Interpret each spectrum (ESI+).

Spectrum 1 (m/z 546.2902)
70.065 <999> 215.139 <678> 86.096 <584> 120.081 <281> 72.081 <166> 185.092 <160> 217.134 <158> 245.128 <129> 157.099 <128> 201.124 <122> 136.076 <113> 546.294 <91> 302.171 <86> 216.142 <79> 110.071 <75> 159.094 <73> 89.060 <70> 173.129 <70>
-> Likely formula C27H39N5O7 ([M+H]+, ion C27H40N5O7+). Likely class: Polypeptides. RT = 148 s.
Ranked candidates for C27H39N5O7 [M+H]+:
- CC(C)C(NC(=O)C1CCCN1C(=O)C(CO)NC(=O)C1CCCN1C(=O)C(N)Cc1ccccc1)C(=O)O (in silico): 0.22
- none of these: 0.78
Fragment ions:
- 70.065 C4H8N+
- 72.081 C4H10N+
- 86.096 C5H12N+
- 110.071 C5H8N3+
- 120.081 C8H10N+
- 136.076 C8H10NO+
- 173.129 C8H17N2O2+
- 185.092 C8H13N2O3+
- 201.124 C9H17N2O3+
- 215.139 C10H19N2O3+
- 217.134 C13H17N2O+
- 245.128 C14H17N2O2+
- 302.171 C13H24N3O5+
- 546.294 precursor

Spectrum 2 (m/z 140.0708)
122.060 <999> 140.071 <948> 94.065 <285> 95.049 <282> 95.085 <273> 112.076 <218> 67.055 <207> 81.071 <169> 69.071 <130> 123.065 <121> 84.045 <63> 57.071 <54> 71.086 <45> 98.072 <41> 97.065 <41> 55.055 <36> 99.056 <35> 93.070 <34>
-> Ion formula C7H10NO2+; adduct and structure open. RT = 3 s.
Fragment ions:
- 57.071 C4H9+ (C3HNO2 lost)
- 67.055 C5H7+ (C2H3NO2 lost)
- 69.071 C5H9+ (C2HNO2 lost)
- 81.071 C6H9+ (CHNO2 lost)
- 84.045 C4H6NO+ (C3H4O lost)
- 94.065 C6H8N+ (CH2O2 lost)
- 95.049 C6H7O+ (CH3NO lost)
- 97.065 C6H9O+ (HNCO lost)
- 112.076 C6H10NO+ (CO lost)
- 122.060 C7H8NO+ (H2O lost)
- 140.071 precursor

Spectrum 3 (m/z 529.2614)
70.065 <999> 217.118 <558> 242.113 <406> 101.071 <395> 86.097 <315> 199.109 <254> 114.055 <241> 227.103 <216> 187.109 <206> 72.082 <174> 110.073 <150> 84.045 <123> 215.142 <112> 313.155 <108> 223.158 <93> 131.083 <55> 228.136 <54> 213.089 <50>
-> Likely formula C22H36N6O9 ([M+H]+, ion C22H37N6O9+). Likely class: Polypeptides. RT = 63 s.
Fragment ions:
- 70.065 C4H8N+
- 72.082 C4H10N+
- 84.045 C4H6NO+
- 86.097 C5H12N+
- 101.071 C4H9N2O+
- 114.055 C5H8NO2+
- 187.109 C8H15N2O3+
- 199.109 C9H15N2O3+
- 213.089 C10H9N6+
- 242.113 C10H16N3O4+

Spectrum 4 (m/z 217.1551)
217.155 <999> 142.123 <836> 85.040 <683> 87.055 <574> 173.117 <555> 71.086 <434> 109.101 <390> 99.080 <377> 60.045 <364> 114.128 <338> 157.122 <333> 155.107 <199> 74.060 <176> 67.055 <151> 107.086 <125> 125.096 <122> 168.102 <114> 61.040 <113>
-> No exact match. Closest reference: prima-1, O=C1C2CCN(CC2)C1(CO)CO ([M+NH4]+ 203.1390), shifted by +14.0157 (+CH2). (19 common, 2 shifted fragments) Likely C10H17NO3, observed as [M+NH4]+. The scaffold is a hypothesis. RT = 153 s.
Fragment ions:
- 60.045 C2H6NO+
- 71.086 C5H11+
- 74.060 C3H8NO+
- 85.040 C3H5N2O+
- 87.055 C3H7N2O+
- 99.080 C6H11O+
- 107.086 C8H11+
- 114.128 C7H16N+
- 125.096 C8H13O+ (C2H8N2O2 lost)
- 142.123 C8H16NO+ (C2H5NO2 lost)
- 157.122 C9H17O2+ (CH4N2O lost)
- 168.102 C9H14NO2+ (CH7NO lost)
- 217.155 precursor

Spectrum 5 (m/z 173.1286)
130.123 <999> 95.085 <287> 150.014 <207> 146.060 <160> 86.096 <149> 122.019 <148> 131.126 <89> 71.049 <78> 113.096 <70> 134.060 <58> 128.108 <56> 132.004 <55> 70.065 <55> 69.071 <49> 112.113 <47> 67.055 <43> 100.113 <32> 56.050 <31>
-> Likely formula C8H16N2O2 ([M+H]+, ion C8H17N2O2+). RT = 130 s.
Ranked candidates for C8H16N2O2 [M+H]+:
- N-carbamoylheptanamide, CCCCCCC(=O)NC(N)=O: 0.34
- none of these: 0.66
Fragment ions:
- 67.055 C5H7+
- 69.071 C5H9+
- 70.065 C4H8N+
- 71.049 C4H7O+
- 86.096 C5H12N+ (C3H5NO2 lost)
- 95.085 C7H11+ (CH6N2O2 lost)
- 112.113 C7H14N+ (CH3NO2 lost)
- 113.096 C7H13O+ (CH4N2O lost)
- 128.108 C7H14NO+ (CH3NO lost)
- 130.123 C7H16NO+ (HNCO lost)

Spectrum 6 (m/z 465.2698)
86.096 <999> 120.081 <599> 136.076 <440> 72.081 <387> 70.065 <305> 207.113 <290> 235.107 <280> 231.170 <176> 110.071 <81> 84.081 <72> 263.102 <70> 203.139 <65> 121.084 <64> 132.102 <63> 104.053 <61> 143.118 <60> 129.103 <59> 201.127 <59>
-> Likely formula C23H36N4O6 ([M+H]+, ion C23H37N4O6+). RT = 148 s.
Fragment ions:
- 70.065 C4H8N+
- 72.081 C4H10N+
- 84.081 C5H10N+
- 86.096 C5H12N+
- 110.071 C5H8N3+
- 120.081 C8H10N+
- 129.103 C6H13N2O+
- 132.102 C6H14NO2+
- 136.076 C8H10NO+
- 143.118 C7H15N2O+
- 201.127 C14H17O+
- 203.139 C9H19N2O3+
- 207.113 C11H15N2O2+
- 231.170 C11H23N2O3+
- 235.107 C12H15N2O3+
- 263.102 C13H15N2O4+

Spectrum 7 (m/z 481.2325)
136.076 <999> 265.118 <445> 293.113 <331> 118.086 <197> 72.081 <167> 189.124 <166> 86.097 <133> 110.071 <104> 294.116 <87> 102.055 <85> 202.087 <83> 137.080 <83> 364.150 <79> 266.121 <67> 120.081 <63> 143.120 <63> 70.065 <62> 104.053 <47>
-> Likely formula C22H32N4O8 ([M+H]+, ion C22H33N4O8+). RT = 100 s.
Ranked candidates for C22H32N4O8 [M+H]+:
- CC(NC(=O)C(CCC(=O)O)NC(=O)C(N)Cc1ccc(O)cc1)C(=O)NC(C(=O)O)C(C)C (in silico): 0.21
- none of these: 0.79
Fragment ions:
- 70.065 C4H8N+
- 72.081 C4H10N+
- 86.097 C5H12N+
- 102.055 C4H8NO2+
- 110.071 C5H8N3+
- 118.086 C5H12NO2+
- 120.081 C8H10N+
- 136.076 C8H10NO+
- 189.124 C8H17N2O3+
- 202.087 C12H12NO2+
- 265.118 C13H17N2O4+
- 293.113 C14H17N2O5+
- 364.150 C17H22N3O6+

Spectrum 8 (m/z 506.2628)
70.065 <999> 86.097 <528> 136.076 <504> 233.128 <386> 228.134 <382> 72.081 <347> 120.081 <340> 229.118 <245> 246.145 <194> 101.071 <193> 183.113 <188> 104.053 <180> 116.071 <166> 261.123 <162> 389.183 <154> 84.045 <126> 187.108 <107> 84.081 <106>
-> Likely formula C24H35N5O7 ([M+H]+, ion C24H36N5O7+). RT = 115 s.
Ranked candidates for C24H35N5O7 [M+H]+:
- CC(C)C(NC(=O)C(CCC(N)=O)NC(=O)C(Cc1ccc(O)cc1)NC(=O)C1CCCN1)C(=O)O (in silico): 0.22
- none of these: 0.78
Fragment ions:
- 70.065 C4H8N+
- 72.081 C4H10N+
- 84.045 C4H6NO+
- 84.081 C5H10N+
- 86.097 C5H12N+
- 101.071 C4H9N2O+
- 116.071 C5H10NO2+
- 120.081 C8H10N+
- 136.076 C8H10NO+
- 183.113 C9H15N2O2+
- 187.108 C8H15N2O3+
- 228.134 C10H18N3O3+
- 229.118 C10H17N2O4+
- 233.128 C13H17N2O2+
- 246.145 C10H20N3O4+
- 261.123 C14H17N2O3+
- 389.183 C19H25N4O5+

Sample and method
Species: Mus musculus
Acquired on: Q-Exactive
Preparation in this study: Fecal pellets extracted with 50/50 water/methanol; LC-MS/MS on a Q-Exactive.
Medium: high-fat diet
Setting: On counter
Treatment: room air control
Dose: 6 weeks
Cage: 7
Latitude and longitude as deposited: 32.84 N, 117.26 W
Material: feces
Extract: 50/50 water/methanol
Time: collection 4
Genotype: LDLR knockout
Dataset: Mouse Fecal Metabolites
